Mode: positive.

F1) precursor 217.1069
  83.050; 13.5% [C5H7O+]
  84.082; 4.6%
  86.097; 4.9%
  89.061; 19.4% [C4H9O2+]
  101.061; 15.0% [C5H9O2+]
  111.044; 68.8% [C6H7O2+]
  127.076; 4.2% [C7H11O2+ (loss of C3H6O3)]
  129.056; 24.4%
  155.070; 100.0% [C8H11O3+ (loss of C2H6O2)]
  156.076; 13.4%
  172.954; 28.2%
  173.081; 83.6% [C8H13O4+ (loss of C2H4O)]
  174.087; 12.8%
  190.966; 12.8%
  194.944; 37.8%
  195.946; 4.4%
  199.100; 12.5%
  217.107; 83.4% [C10H17O5+ precursor]
-> Composition C10H17O5+; not identified further. Another ion of the same compound would help confirm this. Confidence 0.98. Eluted at 2.0 min.

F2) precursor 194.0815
  58.066; 20.7% [C3H8N+]
  59.050; 3.5%
  76.040; 74.5% [C2H6NO2+]
  77.043; 2.8%
  91.054; 100.0% [C7H7+ benzyl/tropylium]
  92.058; 9.8%
  93.071; 2.5%
  107.050; 2.3%
  109.960; 3.2%
  135.044; 59.7% [C8H7O2+ (loss of C2H5NO)]
  136.050; 7.4%
  149.964; 2.6%
  152.060; 4.8%
  170.974; 4.1%
  172.953; 9.3%
  188.925; 4.6%
  190.966; 3.8%
-> [M+H]+ of C10H11NO3: Phenylacetylglycine, O=C(O)CNC(=O)Cc1ccccc1. Class: Carboxylic acids and derivatives. Confidence 0.91. Eluted at 2.0 min.
Possible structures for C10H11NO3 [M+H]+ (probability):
Phenylacetylglycine, O=C(O)CNC(=O)Cc1ccccc1, p=91%
something else, p=9%

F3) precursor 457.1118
  69.034; 11.7% [C4H5O+]
  70.065; 15.9% [C4H8N+]
  71.049; 12.1% [C4H7O+]
  81.034; 30.0% [C5H5O+]
  98.984; 15.3% [H4O4P+]
  99.044; 23.4% [C5H7O2+]
  117.055; 21.2% [C5H9O3+]
  243.087; 81.5%
  244.091; 14.7%
  341.124; 12.9%
  359.135; 62.2% [C17H19N4O5+ (loss of H3PO4)]
  360.138; 14.2%
  396.095; 14.4% [C16H19N3O7P+ (loss of CH3NO2)]
  414.106; 11.2% [C16H21N3O8P+ (loss of HNCO)]
  421.091; 10.8% [C17H18N4O7P+ (loss of 2 H2O)]
  439.102; 100.0% [C17H20N4O8P+ (loss of H2O)]
  440.105; 28.2%
  457.112; 29.9% [C17H22N4O9P+ precursor]
-> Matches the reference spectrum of flavin mononucleotide. Formula C17H21N4O9P, ion [M+H]+, structure Cc1cc2nc3c(=O)[nH]c(=O)nc-3n(CC(O)C(O)C(O)COP(=O)(O)O)c2cc1C. Eluted at 1.8 min.

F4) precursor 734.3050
  70.065; 19.9% [C4H8N+]
  84.081; 22.7% [C5H10N+]
  88.039; 4.0% [C3H6NO2+]
  129.102; 100.0% [C6H13N2O+]
  130.106; 5.3%
  185.092; 5.0% [C8H13N2O3+]
  209.092; 5.6% [C10H13N2O3+]
  213.087; 7.4%
  226.119; 25.0% [C10H16N3O3+]
  227.122; 3.3%
  244.129; 8.4% [C10H18N3O4+]
  265.084; 2.3%
  362.138; 5.3%
-> Composition C29H48N7O13S+; not identified further. Confidence 0.95. Eluted at 1.6 min.

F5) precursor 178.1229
  58.066; 21.0% [C3H8N+]
  59.074; 1.2%
  88.022; 3.9%
  91.054; 13.4% [C7H7+ (loss of C4H9NO)]
  94.065; 40.0% [C6H8N+ (loss of C5H8O)]
  119.049; 48.9% [C8H7O+ (loss of C3H9N)]
  120.045; 1.2%
  120.054; 6.6%
  121.066; 1.0%
  136.076; 6.5% [C8H10NO+ (loss of C3H6)]
  138.057; 4.1%
  154.944; 3.5%
  155.977; 5.6%
  162.055; 6.4%
  172.953; 15.1%
  174.985; 5.5%
  178.123; 100.0% [C11H16NO+ precursor]
-> Likely formula C11H15NO ([M+H]+, ion C11H16NO+). Confidence 0.94. Eluted at 2.0 min.
Possible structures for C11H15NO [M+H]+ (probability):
N-(4-propan-2-ylphenyl)acetamide, CC(=O)Nc1ccc(C(C)C)cc1, p=10%
3-methyl-N-phenylbutanamide, CC(C)CC(=O)Nc1ccccc1, p=7%
4-methyl-N-propan-2-ylbenzamide, Cc1ccc(C(=O)NC(C)C)cc1, p=4%
something else, p=79%

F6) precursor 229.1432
  71.049; 9.3% [C4H7O+]
  93.070; 6.4% [C7H9+]
  95.049; 68.1% [C6H7O+]
  95.086; 4.1% [C7H11+]
  96.053; 6.2%
  99.044; 100.0% [C5H7O2+]
  100.048; 7.0%
  109.065; 26.7% [C7H9O+]
  121.089; 6.1%
  127.034; 4.9%
  133.101; 6.9% [C10H13+ (loss of C2H8O4)]
  135.081; 15.5% [C9H11O+ (loss of C3H10O3)]
  151.112; 13.4% [C10H15O+ (loss of C2H6O3)]
  153.091; 26.7% [C9H13O2+ (loss of C3H8O2)]
  169.122; 31.2% [C10H17O2+ (loss of C2H4O2)]
  172.009; 6.0%
  183.025; 4.6%
  211.133; 9.7% [C12H19O3+ (loss of H2O)]
-> Composition C12H21O4+; not identified further. Confidence 1.00. Eluted at 2.0 min.

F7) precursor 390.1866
  57.070; 9.9% [C4H9+]
  70.066; 2.6%
  71.086; 14.8% [C5H11+]
  84.044; 9.8% [C4H6NO+]
  84.082; 2.4%
  86.096; 32.5% [C5H12N+]
  102.055; 3.1%
  129.103; 3.5%
  130.050; 7.7% [C5H8NO3+]
  132.102; 30.3% [C6H14NO2+]
  133.107; 2.4%
  149.023; 100.0% [C8H5O3+]
  150.027; 4.5%
  167.034; 10.2% [C8H7O4+]
  198.113; 9.6% [C10H16NO3+]
  244.121; 5.2%
  261.144; 16.0% [C11H21N2O5+]
  262.152; 2.1%
-> Likely formula C16H27N3O8 ([M+H]+, ion C16H28N3O8+). Confidence 0.98. Eluted at 1.7 min.
Possible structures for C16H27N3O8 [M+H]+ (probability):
CC(C)CC(NC(=O)CCC(N)C(=O)O)C(=O)NC(CCC(=O)O)C(=O)O, p=23%
CC(C)CC(NC(=O)CCC(NC(=O)CCC(N)C(=O)O)C(=O)O)C(=O)O (in silico), p=16%
something else, p=61%

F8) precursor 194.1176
  58.066; 17.5% [C3H8N+]
  59.050; 4.5% [C3H7O+]
  76.040; 63.0% [C2H6NO2+]
  91.054; 87.3% [C7H7+]
  92.058; 8.4%
  107.050; 2.7%
  109.960; 3.3%
  113.965; 2.1%
  135.044; 57.2% [C8H7O2+ (loss of C3H9N)]
  136.048; 5.2%
  149.963; 2.6%
  154.943; 2.3%
  170.972; 5.2%
  172.953; 8.3%
  188.927; 4.2%
  194.118; 100.0% [C11H16NO2+ precursor]
-> Composition C11H16NO2+; not identified further. Confidence 1.00. Eluted at 1.9 min.

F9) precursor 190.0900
  58.995; 39.9% [C2H3S+]
  67.055; 16.5% [C5H7+]
  69.070; 17.4% [C5H9+]
  75.027; 20.4% [C3H7S+]
  86.096; 64.6% [C5H12N+]
  86.990; 19.8% [C3H3OS+]
  101.042; 40.7% [C5H9S+ (loss of C3H7NO2)]
  105.001; 16.0% [C3H5O2S+ (loss of C5H11N)]
  105.963; 46.1%
  116.966; 22.2%
  121.968; 15.6%
  134.060; 20.4%
  139.982; 29.6%
  144.084; 21.5% [C7H14NS+ (loss of CH2O2)]
  146.060; 87.9%
  167.977; 61.2%
  173.063; 100.0% [C8H13O2S+ (loss of NH3)]
  190.090; 55.2% [C8H16NO2S+ precursor]
-> Likely formula C8H15NO2S ([M+H]+, ion C8H16NO2S+). Confidence 0.99. Eluted at 1.7 min.
Possible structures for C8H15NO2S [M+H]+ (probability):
2-(2-methylpropyl)-1,3-thiazolidine-4-carboxylic acid, CC(C)CC1NC(C(=O)O)CS1, p=26%
2-butyl-1,3-thiazolidine-4-carboxylic acid, CCCCC1NC(C(=O)O)CS1, p=11%
something else, p=63%

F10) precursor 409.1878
  136.062; 20.1%
  146.060; 17.5% [C9H8NO+]
  188.048; 3.2%
  188.071; 100.0% [C11H10NO2+]
  189.074; 15.9%
  205.097; 33.4% [C11H13N2O2+]
  206.103; 4.0%
  298.095; 6.7%
-> Composition C22H25N4O4+; not identified further. Confidence 0.99. Eluted at 1.1 min.
Possible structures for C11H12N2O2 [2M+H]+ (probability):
Tryptophan, NC(Cc1c[nH]c2ccccc12)C(=O)O, p=30%
something else, p=70%

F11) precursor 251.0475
  70.066; 3.9%
  84.082; 4.2%
  86.097; 8.0%
  88.039; 82.3% [C3H6NO2+]
  120.044; 49.6% [C7H6NO+]
  121.049; 3.8%
  146.096; 27.2%
  147.055; 100.0% [C8H7N2O+]
  148.061; 13.0%
  164.019; 10.2%
  178.035; 13.1%
  192.105; 14.4%
  201.986; 3.8%
  205.044; 16.2% [C10H9N2OS+ (loss of CH2O2)]
  206.118; 38.6%
  220.061; 5.2%
  245.978; 9.2%
  251.048; 53.7% [C11H11N2O3S+ precursor]
-> Likely formula C11H10N2O3S ([M+H]+, ion C11H11N2O3S+). Confidence 0.90. Eluted at 1.6 min.

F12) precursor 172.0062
  72.045; 2.4% [C3H6NO+ (loss of C3O2S)]
  86.006; 13.7% [C3H4NS+ (loss of C3H2O3)]
  89.071; 3.4%
  90.903; 1.9%
  98.984; 1.2%
  111.985; 1.0% [C4H2NOS+ (loss of C2H4O2)]
  122.019; 2.2%
  125.961; 0.8%
  128.017; 17.1% [C5H6NOS+ (loss of CO2)]
  129.996; 7.2% [C4H4NO2S+ (loss of C2H2O)]
  130.967; 0.9%
  131.930; 1.9%
  132.012; 7.6%
  148.977; 2.2%
  149.940; 6.6%
  150.014; 3.6%
  167.952; 0.6%
  172.006; 100.0% [C6H6NO3S+ precursor]
-> Likely formula C6H5NO3S ([M+H]+, ion C6H6NO3S+). Confidence 0.94. Eluted at 1.1 min.
Possible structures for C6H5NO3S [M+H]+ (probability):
2-acetyl-1,3-thiazole-5-carboxylic acid, CC(=O)c1ncc(C(=O)O)s1, p=30%
something else, p=70%

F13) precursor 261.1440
  84.045; 34.4% [C4H6NO+]
  86.060; 2.7% [C4H8NO+]
  86.096; 100.0% [C5H12N+]
  87.100; 6.2%
  130.050; 15.6% [C5H8NO3+]
  132.102; 72.3% [C6H14NO2+]
  133.106; 5.5%
  142.050; 3.5% [C6H8NO3+]
  169.086; 2.0% [C9H13O3+ (loss of C2H8N2O2)]
  198.113; 16.2% [C10H16NO3+ (loss of CH5NO2)]
  199.116; 2.2%
  244.118; 13.0% [C11H18NO5+ (loss of NH3)]
  261.144; 17.1% [C11H21N2O5+ precursor]
-> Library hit: gamma-Glutamylleucine; C11H20N2O5; [M+H]+; CC(C)CC(N=C(O)CCC(N)C(=O)O)C(=O)O. Stereochemistry is not determined. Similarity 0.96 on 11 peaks. Eluted at 1.2 min.

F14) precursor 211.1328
  59.050; 7.0% [C3H7O+]
  71.049; 11.1% [C4H7O+]
  88.076; 3.7%
  93.070; 6.0% [C7H9+]
  95.049; 34.8% [C6H7O+]
  95.086; 2.7%
  99.044; 100.0% [C5H7O2+]
  100.047; 7.7%
  107.087; 4.1% [C8H11+]
  109.065; 23.6% [C7H9O+]
  111.082; 4.3%
  133.103; 8.6%
  135.081; 17.1% [C9H11O+ (loss of C3H8O2)]
  151.112; 9.9% [C10H15O+ (loss of C2H4O2)]
  153.091; 12.0% [C9H13O2+ (loss of C3H6O)]
  169.122; 26.9% [C10H17O2+ (loss of C2H2O)]
  172.952; 6.0%
  175.113; 2.6%
-> Composition C12H19O3+; not identified further. Confidence 1.00. Eluted at 1.9 min.

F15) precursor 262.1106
  70.065; 12.7% [C4H8N+]
  86.006; 6.7% [C3H4NS+]
  86.990; 6.9% [C3H3OS+]
  95.086; 17.3% [C7H11+]
  97.101; 6.0% [C7H13+]
  116.071; 100.0% [C5H10NO2+]
  120.081; 79.7% [C8H10N+]
  132.012; 39.0% [C4H6NO2S+]
  132.996; 19.2% [C4H5O3S+]
  137.042; 8.6% [C8H9S+]
  140.107; 11.3% [C8H14NO+]
  158.117; 8.5% [C8H16NO2+]
  181.068; 6.5% [C10H13OS+ (loss of CH7NO3)]
  198.098; 13.5%
  216.105; 8.0% [C10H18NO2S+ (loss of CH2O2)]
  244.104; 8.5%
  245.084; 10.7% [C11H17O4S+ (loss of NH3)]
  262.110; 63.0% [C11H20NO4S+ precursor]
-> Likely formula C11H19NO4S ([M+H]+, ion C11H20NO4S+). Confidence 0.92. Eluted at 2.0 min.
Possible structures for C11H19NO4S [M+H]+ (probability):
O=C(O)CCCCCCC1NC(C(=O)O)CS1 (in silico), p=15%
something else, p=85%

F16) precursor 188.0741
  57.070; 9.8% [C4H9+]
  58.995; 16.4% [C2H3S+]
  69.070; 3.9% [C5H9+]
  84.081; 87.1% [C5H10N+]
  85.084; 6.0%
  86.006; 9.5% [C3H4NS+]
  86.990; 16.7% [C3H3OS+]
  101.042; 10.4% [C5H9S+ (loss of C3H5NO2)]
  105.001; 22.8% [C3H5O2S+ (loss of C5H9N)]
  118.065; 4.9% [C8H8N+ (loss of H6O2S)]
  142.069; 57.4% [C7H12NS+ (loss of CH2O2)]
  143.073; 5.4%
  144.081; 4.1%
  144.102; 3.8% [C7H14NO2+ (loss of CS)]
  146.060; 23.5%
  172.006; 5.6%
  173.063; 4.3%
  188.074; 100.0% [C8H14NO2S+ precursor]
-> Composition C8H14NO2S+; not identified further. Class: Carboxylic acids and derivatives. Confidence 0.97. Eluted at 1.6 min.

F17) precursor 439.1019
  70.065; 20.6% [C4H8N+]
  81.034; 15.8% [C5H5O+]
  84.081; 6.5% [C5H10N+]
  86.097; 20.0% [C5H12N+]
  98.985; 8.7%
  99.044; 10.6% [C5H7O2+]
  129.104; 6.8%
  136.062; 12.5%
  243.087; 24.5%
  308.165; 7.0%
  323.119; 10.9%
  325.192; 8.0%
  341.125; 22.4% [C17H17N4O4+ (loss of H3PO4)]
  342.132; 7.5%
  359.134; 14.2% [C17H19N4O5+ (loss of HPO3)]
  396.096; 21.3% [C16H19N3O7P+ (loss of HNCO)]
  421.090; 18.5% [C17H18N4O7P+ (loss of H2O)]
  439.102; 100.0% [C17H20N4O8P+ precursor]
-> Likely formula C17H19N4O8P ([M+H]+, ion C17H20N4O8P+). Confidence 0.91. Eluted at 2.0 min.
Possible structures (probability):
Cc1cc2nc3c(O)nc(=O)nc-3n(CC(O)C(O)C3COP(=O)(O)O3)c2cc1C as [M+H]+, p=17%
flavin mononucleotide, Cc1cc2nc3c(O)nc(=O)nc-3n(CC(O)C(O)C(O)COP(=O)(O)O)c2cc1C as [M+H-H2O]+, p=4%
something else, p=79%

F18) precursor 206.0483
  58.995; 7.9% [C2H3S+]
  86.990; 11.9% [C3H3OS+]
  100.022; 29.0% [C4H6NS+]
  102.055; 48.3% [C4H8NO2+]
  105.001; 15.1% [C3H5O2S+]
  118.066; 4.5%
  132.048; 4.9% [C5H10NOS+ (loss of C2H2O3)]
  144.081; 6.6%
  146.027; 100.0% [C5H8NO2S+ (loss of C2H4O2)]
  146.060; 37.9%
  147.031; 7.2%
  147.064; 9.9%
  160.043; 21.8% [C6H10NO2S+ (loss of CH2O2)]
  184.969; 6.1%
  188.071; 42.0%
  189.022; 3.8%
  189.074; 16.2%
  206.048; 15.6% [C7H12NO4S+ precursor]
-> Likely formula C7H11NO4S ([M+H]+, ion C7H12NO4S+). Confidence 0.99. Eluted at 1.5 min.
Possible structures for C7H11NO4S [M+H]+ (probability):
CC1(CC(=O)O)NC(C(=O)O)CS1 (in silico), p=8%
COC(=O)C1(C)NC(C(=O)O)CS1 (in silico), p=4%
something else, p=88%

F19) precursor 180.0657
  94.065; 100.0% [C6H8N+ (loss of C3H2O3)]
  95.049; 2.0%
  95.068; 7.7%
  111.968; 6.8%
  120.044; 2.5% [C7H6NO+ (loss of C2H4O2)]
  129.979; 2.4%
  136.076; 16.2% [C8H10NO+ (loss of CO2)]
  138.055; 10.2% [C7H8NO2+ (loss of C2H2O)]
  162.055; 11.4% [C9H8NO2+ (loss of H2O)]
  163.058; 2.1%
  174.985; 5.7%
  176.981; 6.8%
  180.066; 44.5% [C9H10NO3+ precursor]
-> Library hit: 4-Acetamidobenzoic acid; C9H9NO3; [M+H]+; CC(=O)Nc1ccc(C(=O)O)cc1. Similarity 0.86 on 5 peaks. Eluted at 1.9 min.

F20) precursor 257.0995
  60.082; 3.0%
  84.081; 2.5%
  85.029; 28.0% [C4H5O2+]
  86.097; 2.4%
  90.091; 8.0%
  104.107; 10.8%
  107.085; 6.3% [C8H11+]
  123.117; 13.6%
  129.054; 1.1% [C6H9O3+]
  151.114; 2.9%
  169.124; 2.0%
  172.954; 2.6%
  184.075; 1.5%
  196.955; 2.8%
  199.097; 4.0% [C10H15O4+ (loss of H3NaO2)]
  214.963; 5.9%
  234.955; 2.2%
  257.100; 100.0% [C10H18NaO6+ precursor]
-> Likely formula C10H18O6 ([M+Na]+, ion C10H18NaO6+). Another ion of the same compound would help confirm this. Confidence 0.93. Eluted at 1.9 min.

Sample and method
Organism or sample type: Mus musculus
Instrument: Q-Exactive
Preparation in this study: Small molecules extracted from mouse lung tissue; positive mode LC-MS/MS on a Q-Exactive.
Run details: material: lung tissue; genotype: LDLR knockout; method: positive mode LC-MS/MS, Q-Exactive; medium: high-fat diet; latitude and longitude as deposited: 32.84 N, 117.26 W; setting: On counter; time: 8 weeks; treatment: air control
Project: Mouse Lung Tissue Extract
Keywords: Mouse, Lung
MassIVE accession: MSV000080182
